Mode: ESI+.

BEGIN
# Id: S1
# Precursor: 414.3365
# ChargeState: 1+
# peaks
55.0547,"1"
57.0703,"1"
70.0654,"2" = C4H8N+
81.0700,"2" = C6H9+
83.0857,"1"
84.0808,"6" = C5H10N+
86.0966,"1"
89.0597,"4"
93.0698,"1"
95.0855,"1" = C7H11+
105.0699,"1"
107.0855,"1"
109.1012,"1"
112.0756,"33" = C6H10NO+
113.0790,"1"
119.0856,"1"
121.1012,"1"
122.0966,"1"
124.1120,"3" = C8H14N+
133.0858,"2"
133.1010,"1"
135.1167,"1"
140.1068,"1"
142.1228,"1"
145.1007,"1"
147.1167,"2" = C11H15+
159.1169,"1"
161.1325,"4" = C12H17+
163.1114,"1"
173.1326,"1"
255.2104,"3" = C19H27+
273.2208,"4" = C19H29O+
274.2243,"1"
342.2508,"1"
395.3125,"1"
414.3367,"100" = C27H44NO2+ precursor
END
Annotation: Composition C27H44NO2+; not identified further. Eluted at 4.6 min.

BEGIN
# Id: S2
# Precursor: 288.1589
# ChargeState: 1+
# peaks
69.0701,"3"
84.0808,"4"
86.0965,"4"
112.0756,"7" = C6H10NO+
137.0597,"20" = C8H9O2+
143.0490,"4"
160.0518,"3"
171.0439,"3"
175.0753,"5" = C11H11O2+
203.0701,"100" = C12H11O3+
204.0736,"5"
288.1588,"69" = C17H22NO3+ precursor
END
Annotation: Composition C17H22NO3+; not identified further. Class: Phenols. Eluted at 4.6 min.

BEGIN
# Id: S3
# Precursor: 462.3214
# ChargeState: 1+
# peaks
55.0547,"7" = C4H7+
57.0703,"9" = C4H9+
59.0496,"4" = C3H7O+
72.0810,"3"
73.0650,"3"
81.0700,"3"
83.0857,"4" = C6H11+
87.0441,"5" = C4H7O2+
88.0393,"100" = C3H6NO2+
89.0597,"40"
93.0102,"6"
95.0854,"2"
101.0961,"11" = C6H13O+
107.0853,"2"
117.0910,"3"
119.0854,"3"
133.0648,"2"
133.0858,"7"
137.0364,"4"
145.1222,"11" = C8H17O2+
177.1123,"3"
181.0626,"2"
189.1481,"6" = C10H21O3+
416.3150,"4" = C26H42NO3+
447.3467,"3"
462.3219,"8" = C27H44NO5+ precursor
END
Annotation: Best ion formula, uncertain: C27H44NO5+. Eluted at 4.7 min.

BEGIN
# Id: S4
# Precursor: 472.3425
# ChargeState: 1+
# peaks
55.0547,"5" = C4H7+
57.0339,"8" = C3H5O+
57.0703,"8" = C4H9+
59.0495,"5" = C3H7O+
69.0701,"3"
73.0286,"4" = C3H5O2+
73.0650,"4" = C4H9O+
75.0442,"9" = C3H7O2+
81.0700,"7" = C6H9+
84.0808,"100" = C5H10N+
85.1012,"6" = C6H13+
87.0441,"6" = C4H7O2+
89.0597,"59"
95.0854,"5" = C7H11+
100.0755,"6" = C5H10NO+
101.0596,"5" = C5H9O2+
101.0961,"4" = C6H13O+
102.0913,"31" = C5H12NO+
123.1169,"5" = C9H15+
128.0706,"10" = C6H10NO2+
133.0858,"22"
142.9384,"6"
145.1222,"7" = C8H17O2+
161.1325,"6" = C12H17+
177.1124,"8"
251.1850,"5"
407.2682,"6"
408.2725,"3"
409.2850,"3"
435.2627,"3"
447.3489,"4"
453.2740,"20"
454.2774,"12"
454.3318,"85" = C29H44NO3+
455.3335,"12"
472.3433,"37" = C29H46NO4+ precursor
END
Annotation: Composition C29H46NO4+; not identified further. Eluted at 4.7 min.

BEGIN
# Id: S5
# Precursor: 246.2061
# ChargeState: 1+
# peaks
57.0703,"5" = C4H9+
71.0857,"3"
72.0446,"13" = C3H6NO+
156.1747,"12" = C10H22N+
173.0830,"3"
184.1696,"100" = C11H22NO+
185.1729,"4"
210.1013,"2"
218.2115,"8" = C12H28NO2+
227.2200,"5"
END
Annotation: Likely formula C13H27NO3 ([M+H]+, ion C13H28NO3+). Eluted at 4.7 min.
Structure candidates for C13H27NO3 [M+H]+, most likely first: CCCCCCCCN(C=O)CCOCCO (in silico), p=0.14; N-[2-(2-hydroxyethoxy)ethyl]nonanamide, CCCCCCCCC(=O)NCCOCCO, p=0.08; something else, p=0.78

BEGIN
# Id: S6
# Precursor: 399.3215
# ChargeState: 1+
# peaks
55.0547,"5" = C4H7+
57.0703,"9" = C4H9+
58.0656,"21" = C3H8N+
67.0545,"10" = C5H7+
69.0702,"4" = C5H9+
70.0654,"100" = C4H8N+
79.0544,"4" = C6H7+
81.0700,"20" = C6H9+
83.0855,"5" = C6H11+
87.0917,"6" = C4H11N2+
88.0756,"9" = C4H10NO+
89.0597,"21"
93.0699,"6" = C7H9+
95.0855,"25" = C7H11+
99.0804,"4" = C6H11O+
107.0854,"7" = C8H11+
109.1011,"12" = C8H13+
119.0855,"4" = C9H11+
121.1012,"10" = C9H13+
123.1168,"6" = C9H15+
126.0912,"5" = C7H12NO+
133.0857,"7"
133.1010,"5"
135.1168,"8" = C10H15+
147.1167,"5" = C11H15+
149.1327,"6" = C11H17+
154.0861,"5" = C8H12NO2+
161.1326,"4" = C12H17+
193.0622,"5"
231.2104,"11"
259.2053,"6"
316.2631,"19" = C21H34NO+
334.2738,"18" = C21H36NO2+
363.3007,"88" = C22H39N2O2+
364.3001,"9"
381.3116,"33" = C22H41N2O3+
END
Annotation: Likely formula C22H42N2O4 ([M+H]+, ion C22H43N2O4+). Eluted at 4.8 min.

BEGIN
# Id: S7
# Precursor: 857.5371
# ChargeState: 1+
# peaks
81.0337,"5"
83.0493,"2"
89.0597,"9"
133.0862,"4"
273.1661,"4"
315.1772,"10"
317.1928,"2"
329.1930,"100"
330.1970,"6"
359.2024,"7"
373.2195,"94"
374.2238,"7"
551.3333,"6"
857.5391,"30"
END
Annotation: No confident match or formula. Eluted at 4.9 min.

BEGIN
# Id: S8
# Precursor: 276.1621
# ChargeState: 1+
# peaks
55.0547,"3"
56.0499,"18" = C3H6N+
56.9652,"3"
57.0703,"21" = C4H9+ from *CCCC
61.0109,"5" = C2H5S+
67.0545,"4" = C5H7+
69.0702,"4"
81.0699,"8"
83.0856,"2"
93.0699,"3"
95.0855,"6"
102.0549,"5" = C4H8NO2+
104.0528,"74" = C4H10NS+
105.0696,"2"
107.0854,"2"
109.1013,"5" = C8H13+
123.1168,"3"
127.1117,"8" = C8H15O+ from *C(=O)CCCCCCC
133.0317,"34" = C5H9O2S+ from *C(CCSC)C(=O)O
137.1324,"3"
150.0583,"100" = C5H12NO2S+ from *NC(CCSC)C(=O)O
182.1539,"5" = C11H20NO+
228.1593,"19" = C12H22NO3+
230.1568,"3" = C12H24NOS+
234.9516,"28"
257.9677,"5"
276.1617,"4" = C13H26NO3S+ precursor
END
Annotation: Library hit: Met-C8:0; C13H25NO3S; [M+H]+; C(=O)(O)C(CCSC)NC(=O)CCCCCCC. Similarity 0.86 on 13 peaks. Eluted at 4.9 min.

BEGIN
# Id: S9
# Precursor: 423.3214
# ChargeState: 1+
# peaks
57.0703,"14" = C4H9+
67.0545,"18" = C5H7+
69.0702,"9" = C5H9+
72.0810,"16" = C4H10N+
81.0700,"24" = C6H9+
89.0596,"15"
91.0542,"10" = C7H7+
93.0699,"12" = C7H9+
95.0855,"23" = C7H11+
98.0602,"8" = C5H8NO+
107.0855,"11" = C8H11+
109.1012,"13" = C8H13+
114.0913,"85" = C6H12NO+
115.0866,"43" = C5H11N2O+
117.0697,"10" = C9H9+
119.0855,"10" = C9H11+
121.1013,"12" = C9H13+
130.0650,"10" = C9H8N+
131.0854,"15" = C10H11+
131.1179,"72" = C6H15N2O+
133.1011,"8"
145.1010,"13" = C11H13+
147.0802,"13" = C10H11O+
157.0972,"54" = C7H13N2O2+
159.1170,"12" = C12H15+
173.0961,"11" = C12H13O+
173.1317,"8" = C13H17+
187.1114,"13" = C13H15O+
229.1952,"27" = C17H25+
257.1897,"71"
353.2464,"9"
371.2583,"25"
387.3000,"34" = C24H39N2O2+
405.3111,"100" = C24H41N2O3+
406.3151,"11"
423.3198,"16" = C24H43N2O4+ precursor
END
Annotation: Likely formula C24H42N2O4 ([M+H]+, ion C24H43N2O4+). Eluted at 4.9 min.

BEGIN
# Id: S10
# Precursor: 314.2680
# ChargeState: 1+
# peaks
55.0547,"4"
56.0499,"3"
56.9651,"3"
57.0703,"7" = C4H9+
67.0545,"8" = C5H7+
69.0701,"9" = C5H9+
71.0858,"5" = C5H11+
72.0810,"3"
81.0700,"13" = C6H9+
83.0856,"6" = C6H11+
93.0699,"4" = C7H9+
95.0854,"11" = C7H11+
97.1012,"4" = C7H13+
107.0853,"4" = C8H11+
109.1012,"13" = C8H13+
119.0854,"3"
121.1011,"4" = C9H13+
123.1167,"3"
135.0804,"3"
135.1169,"3"
141.1275,"4" = C9H17O+
142.1590,"80" = C9H20N+
149.0597,"15"
154.1225,"37" = C9H16NO+
156.0768,"4"
172.1331,"100" = C9H18NO2+
173.1359,"4"
207.0329,"3"
225.0434,"20"
243.0539,"7"
251.0223,"16"
269.0328,"30"
278.2472,"12" = C18H32NO+
296.2576,"44" = C18H34NO2+
297.2611,"4"
314.2682,"78" = C18H36NO3+ precursor
END
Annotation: Composition C18H36NO3+; not identified further. Eluted at 4.9 min.

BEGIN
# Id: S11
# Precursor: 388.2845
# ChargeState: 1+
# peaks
57.0703,"5" = C4H9+
81.0699,"6" = C6H9+
89.0597,"37"
93.0700,"4" = C7H9+
95.0854,"6" = C7H11+
105.0696,"5" = C8H9+
107.0855,"7" = C8H11+
109.1012,"4" = C8H13+
119.0854,"6" = C9H11+
121.1010,"5" = C9H13+
133.0858,"20"
133.1007,"5"
145.1011,"20" = C11H13+
147.1168,"57" = C11H15+
159.1170,"6" = C12H15+
161.1325,"8" = C12H17+
165.1273,"8" = C11H17O+
173.1323,"4"
177.1122,"4"
197.1326,"5" = C15H17+
199.1479,"9" = C15H19+
211.1481,"7" = C16H19+
213.1636,"7" = C16H21+
243.1386,"4" = C16H19O2+
307.2413,"14" = C23H31+
318.9029,"4"
325.2522,"100" = C23H33O+
326.2558,"10"
335.2364,"16" = C24H31O+
336.9135,"3"
346.8992,"6"
353.2475,"29" = C24H33O2+
364.9096,"4"
371.2591,"64" = C24H35O3+
372.2625,"6"
388.2817,"29" = C24H38NO3+ precursor
END
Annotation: Composition C24H38NO3+; not identified further. Class: Steroids and steroid derivatives. Eluted at 5.0 min.

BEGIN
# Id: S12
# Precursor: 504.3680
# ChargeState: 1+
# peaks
73.0650,"4"
74.0238,"4"
84.0808,"13" = C5H10N+
88.0393,"10" = C3H6NO2+
89.0597,"5"
113.0596,"2"
116.1069,"3"
128.0705,"18" = C6H10NO2+
129.0740,"5"
130.0862,"100" = C6H12NO2+
131.0899,"2"
458.3616,"3"
504.3702,"6" = C30H50NO5+ precursor
END
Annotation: Composition C30H50NO5+; not identified further. Eluted at 5.0 min.

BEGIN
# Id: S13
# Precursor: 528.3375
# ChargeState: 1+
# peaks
57.0339,"2" = C3H5O+
61.0287,"5" = C2H5O2+
69.0337,"7" = C4H5O+
73.0286,"3" = C3H5O2+
81.0335,"3" = C5H5O+
85.0284,"100" = C4H5O2+
87.0440,"3" = C4H7O2+
89.0596,"5"
91.0389,"7" = C3H7O3+
97.0283,"24" = C5H5O2+
99.0439,"5" = C5H7O2+
109.0283,"8" = C6H5O2+
127.0388,"40" = C6H7O3+
133.0858,"2"
145.0494,"64" = C6H9O4+
163.0600,"12" = C6H11O5+
447.3465,"3"
END
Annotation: [M+NH4]+ of C24H46O11; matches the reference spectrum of CCCCCCCCCCCCOC1OC(CO)C(OC2OC(CO)C(O)C(O)C2O)C(O)C1O. The spectrum does not place double bonds or branches. Belongs to Fatty Acyls. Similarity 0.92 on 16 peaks. Eluted at 5.0 min.

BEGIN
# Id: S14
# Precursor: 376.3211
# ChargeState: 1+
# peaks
57.0703,"12" = C4H9+
67.0545,"10" = C5H7+
81.0700,"39" = C6H9+
83.0856,"14" = C6H11+
89.0597,"7"
93.0698,"12" = C7H9+
95.0854,"44" = C7H11+
107.0854,"17" = C8H11+
109.1011,"35" = C8H13+
121.1011,"36" = C9H13+
123.1167,"16" = C9H15+
133.1010,"8"
135.1167,"47" = C10H15+
149.1324,"45" = C11H17+
151.1118,"7" = C10H15O+
161.1324,"12" = C12H17+
163.1481,"31" = C12H19+
177.1275,"9" = C12H17O+
177.1637,"16" = C13H21+
179.1430,"11" = C12H19O+
181.1221,"9" = C11H17O2+
189.1636,"10" = C14H21+
191.0387,"8"
195.1378,"23" = C12H19O2+
203.1792,"10" = C15H23+
209.1534,"10" = C13H21O2+
217.1950,"8" = C16H25+
249.1846,"15" = C16H25O2+
263.0596,"7"
263.2001,"11" = C17H27O2+
323.2730,"7" = C24H35+
341.2840,"7" = C24H37O+
356.1596,"8"
359.2946,"61" = C24H39O2+
360.2975,"7"
376.3212,"100" = C24H42NO2+ precursor
END
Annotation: Likely formula C24H41NO2 ([M+H]+, ion C24H42NO2+). Eluted at 5.1 min.
Structure candidates for C24H41NO2 [M+H]+, most likely first: CC(CCC(=O)O)C1CCC2C3CCC4CC(N)CCC4(C)C3CCC12C (in silico), p=0.11; CC(CCC(=O)O)C1C(N)CC2C3CCC4CCCCC4(C)C3CCC21C, p=0.04; CC(C(N)CC(=O)O)C1CCC2C3CCC4CCCCC4(C)C3CCC12C, p=0.03; CC(CCC(=O)ON)C1CCC2C3CCC4CCCCC4(C)C3CCC12C, p=0.03; something else, p=0.79

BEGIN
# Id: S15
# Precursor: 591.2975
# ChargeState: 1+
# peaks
55.0547,"4" = C4H7+
57.0703,"4" = C4H9+
59.0495,"8" = C3H7O+
67.0158,"2" = C2H4NaO+
67.0546,"2" = C5H7+
69.0700,"3" = C5H9+
70.0654,"3"
73.0286,"7" = C3H5O2+
73.0650,"4" = C4H9O+
81.0699,"3" = C6H9+
83.0858,"2" = C6H11+
85.1012,"5" = C6H13+
87.0440,"8" = C4H7O2+
89.0597,"52" = C4H9O2+
90.0633,"2"
95.0853,"4" = C7H11+
102.0675,"3"
107.0857,"2" = C8H11+
117.0910,"4" = C6H13O2+
133.0858,"23"
144.0765,"3"
154.0866,"3"
166.0902,"3"
172.0972,"3"
177.1119,"8" = C8H17O4+
188.1039,"3"
200.0914,"4"
225.0371,"3" = C8H10NaO6+
243.0474,"10" = C8H12NaO7+
371.2400,"17" = C18H36NaO6+
374.3054,"21"
405.1010,"3" = C14H22NaO12+
411.2912,"2"
447.3452,"4"
501.3681,"11"
591.3014,"100" = C26H48NaO13+ precursor
END
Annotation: Likely formula C26H48O13 ([M+Na]+, ion C26H48NaO13+). Another ion of the same compound would help confirm this. Eluted at 5.1 min.

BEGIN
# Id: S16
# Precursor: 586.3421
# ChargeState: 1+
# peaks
55.0183,"4" = C3H3O+
55.0547,"4" = C4H7+
57.0340,"6" = C3H5O+
57.0703,"5" = C4H9+
59.0495,"5" = C3H7O+
69.0338,"8" = C4H5O+
71.0494,"6" = C4H7O+
73.0286,"17" = C3H5O2+
73.0650,"4" = C4H9O+
77.0235,"7" = C2H5O3+
81.0335,"9" = C5H5O+
81.0699,"3"
85.0285,"83" = C4H5O2+
87.0441,"9" = C4H7O2+
89.0597,"56" = C4H9O2+
93.0101,"11"
95.0072,"9"
97.0284,"31" = C5H5O2+
99.0440,"24" = C5H7O2+
101.0960,"7" = C6H13O+
109.0284,"33" = C6H5O2+
115.0389,"5" = C5H7O3+
117.0909,"3"
119.0338,"11" = C4H7O4+
127.0389,"54" = C6H7O3+
133.0858,"18"
143.0338,"26" = C6H7O4+
145.0495,"42" = C6H9O4+
145.1221,"6" = C8H17O2+
155.0338,"100" = C7H7O4+
157.0495,"7" = C7H9O4+
177.1121,"7" = C8H17O4+
185.0443,"47" = C8H9O5+
203.0548,"41" = C8H11O6+
221.0656,"18" = C8H13O7+
447.3471,"8"
END
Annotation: Likely formula C26H48O13 ([M+NH4]+, ion C26H52NO13+). Eluted at 5.1 min.

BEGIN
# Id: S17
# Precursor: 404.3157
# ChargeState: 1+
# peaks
57.0703,"3" = C4H9+
81.0700,"4" = C6H9+
83.0856,"2" = C6H11+
89.0597,"3"
93.0697,"2" = C7H9+
95.0854,"4" = C7H11+
97.0648,"4" = C6H9O+
98.9752,"2"
107.0855,"3" = C8H11+
109.0648,"3" = C7H9O+
109.1012,"4" = C8H13+
119.0856,"2" = C9H11+
121.1011,"5" = C9H13+
123.1167,"2" = C9H15+
133.1011,"3"
135.1167,"9" = C10H15+
147.1167,"6" = C11H15+
149.1326,"4" = C11H17+
159.1166,"2" = C12H15+
161.1326,"9" = C12H17+
175.1481,"5" = C13H19+
181.1223,"2" = C11H17O2+
189.1634,"2" = C14H21+
195.1383,"2" = C12H19O2+
201.1635,"2" = C15H21+
207.1382,"2" = C13H19O2+
215.1796,"2" = C16H23+
229.1589,"2" = C16H21O+
321.2569,"4" = C24H33+
339.2683,"14" = C24H35O+
357.2789,"36" = C24H37O2+
358.2820,"4"
359.1750,"2"
373.2739,"8" = C24H37O3+
375.2897,"5" = C24H39O3+
404.3161,"100" = C25H42NO3+ precursor
END
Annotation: Composition C25H42NO3+; not identified further. Eluted at 5.1 min.

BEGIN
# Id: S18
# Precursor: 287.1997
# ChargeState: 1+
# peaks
56.0499,"4"
56.9652,"2"
57.0703,"8" = C4H9+
69.0701,"3"
71.0857,"5" = C5H11+
74.0602,"16"
79.0543,"2"
81.0700,"5" = C6H9+
83.0492,"4"
85.1012,"2"
88.0757,"46"
93.0698,"3"
95.0854,"4" = C7H11+
97.0647,"100" = C6H9O+
98.0679,"2"
102.0549,"5"
107.0854,"3"
109.0648,"55" = C7H9O+
109.1012,"2"
119.0855,"2"
120.0655,"8"
121.1014,"3"
123.0804,"4" = C8H11O+
133.1013,"3"
145.1013,"2"
147.1166,"3"
159.1170,"3"
173.1325,"4"
185.1327,"3"
211.1483,"3"
242.2477,"45"
245.1490,"3"
251.1794,"2"
269.1894,"5" = C19H25O+
270.2425,"6"
287.2000,"94" = C19H27O2+ precursor
END
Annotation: Composition C19H27O2+; not identified further. Class: Steroids and steroid derivatives. Eluted at 5.1 min.
Structure candidates for C19H26O2 [M+H]+, most likely first: 4-Androstene-3,17-dione, CC12CCC3C(CCC4=CC(=O)CCC43C)C1CCC2=O, p=0.10; CC1C(=O)CCC2C1CC1C2CCC2=CC(=O)CCC21C, p=0.10; CC12CCC3C(=C1CCC2O)CCC1=CC(=O)CCC13C, p=0.07; CC12CCC3C(CCC4=CCC(=O)CC43C)C1CCC2=O, p=0.06; CC12CCC3C(CCC4=CC(O)=CCC43C)C1CCC2=O, p=0.05; something else, p=0.62

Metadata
Species: Homo sapiens
MS platform: Q Exactive
Study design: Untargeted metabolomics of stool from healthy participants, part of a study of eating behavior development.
Sample: clinical group: healthy; material: stool; method: C18 RP-UHPLC, Q Exactive, positive mode; extract: ethanol-water (9:1)
Study: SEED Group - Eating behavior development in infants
